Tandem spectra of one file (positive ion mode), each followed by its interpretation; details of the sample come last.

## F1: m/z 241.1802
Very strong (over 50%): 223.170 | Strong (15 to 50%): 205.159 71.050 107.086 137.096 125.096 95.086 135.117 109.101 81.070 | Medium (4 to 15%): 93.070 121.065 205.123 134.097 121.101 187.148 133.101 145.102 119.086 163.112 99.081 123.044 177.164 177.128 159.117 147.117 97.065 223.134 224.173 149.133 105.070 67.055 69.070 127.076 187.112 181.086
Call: The ion is C14H25O3+. It comes off at 167 s.

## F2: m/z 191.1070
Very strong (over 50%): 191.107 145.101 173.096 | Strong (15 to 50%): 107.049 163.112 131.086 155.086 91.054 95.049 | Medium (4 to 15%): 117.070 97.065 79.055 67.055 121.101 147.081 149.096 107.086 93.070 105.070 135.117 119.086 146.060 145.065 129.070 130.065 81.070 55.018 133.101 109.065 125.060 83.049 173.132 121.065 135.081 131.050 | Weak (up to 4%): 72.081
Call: The ion is C12H15O2+. It comes off at 167 s.

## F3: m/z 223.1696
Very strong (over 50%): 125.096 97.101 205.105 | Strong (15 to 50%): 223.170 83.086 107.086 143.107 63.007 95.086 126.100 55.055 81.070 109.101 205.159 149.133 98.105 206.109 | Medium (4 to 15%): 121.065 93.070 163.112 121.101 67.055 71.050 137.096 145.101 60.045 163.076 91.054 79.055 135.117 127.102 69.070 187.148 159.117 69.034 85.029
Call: The ion is C14H23O2+. Possibly formed in the source. It comes off at 167 s.

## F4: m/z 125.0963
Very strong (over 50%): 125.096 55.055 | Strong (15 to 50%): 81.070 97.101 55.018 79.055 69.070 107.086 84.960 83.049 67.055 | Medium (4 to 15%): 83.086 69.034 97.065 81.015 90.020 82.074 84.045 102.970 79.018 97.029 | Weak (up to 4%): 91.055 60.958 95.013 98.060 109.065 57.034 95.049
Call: The ion is C8H13O+. It comes off at 168 s.

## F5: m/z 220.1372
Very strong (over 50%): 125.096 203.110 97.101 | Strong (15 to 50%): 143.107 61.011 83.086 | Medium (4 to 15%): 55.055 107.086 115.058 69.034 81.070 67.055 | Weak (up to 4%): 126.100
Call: The ion is C10H22NO2S+. It comes off at 168 s.

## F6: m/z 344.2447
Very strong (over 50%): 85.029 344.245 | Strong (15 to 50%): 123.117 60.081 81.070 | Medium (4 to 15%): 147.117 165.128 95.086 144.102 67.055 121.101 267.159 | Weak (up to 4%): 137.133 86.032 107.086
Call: Fragments are those of a acylcarnitine. Mass fits CAR 11:1;O, C18H33NO5, as [M+H]+. It comes off at 168 s.

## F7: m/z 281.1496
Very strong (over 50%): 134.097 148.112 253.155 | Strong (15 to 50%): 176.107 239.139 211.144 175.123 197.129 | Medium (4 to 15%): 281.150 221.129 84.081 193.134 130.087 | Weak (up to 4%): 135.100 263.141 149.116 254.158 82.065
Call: C14H21N2O4+; most likely C14H20N2O4 as [M+H]+. No structure assigned. Likely class: Carboxylic acids and derivatives. It comes off at 169 s.
Ranked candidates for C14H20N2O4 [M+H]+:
  CC(=O)NC(CCCCn1c(C)ccc1C=O)C(=O)O (in silico) 0.14
  CC(=O)NC1C=CC(CCC(NC(C)=O)C(=O)O)C=C1 0.09
  CC(=O)NC(CCCCn1cccc1C(C)=O)C(=O)O (in silico) 0.04
  other 0.73

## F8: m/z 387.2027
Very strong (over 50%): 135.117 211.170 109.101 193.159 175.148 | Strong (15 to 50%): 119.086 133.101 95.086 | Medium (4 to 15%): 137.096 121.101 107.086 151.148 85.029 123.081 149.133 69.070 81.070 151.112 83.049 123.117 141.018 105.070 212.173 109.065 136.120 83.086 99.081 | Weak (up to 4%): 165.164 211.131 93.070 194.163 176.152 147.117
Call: C19H31O8+; most likely C19H30O8 as [M+H]+. No structure assigned. It comes off at 169 s.

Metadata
Organism: Homo sapiens
MS platform: Q Exactive
Extract: methanol
Material: urine
Clinical group: healthy
Method: C18 positive ESI, Q Exactive
Dataset: Amerindians UrbanizationGradient
Tags: feces, urine, skin, urban
Accession: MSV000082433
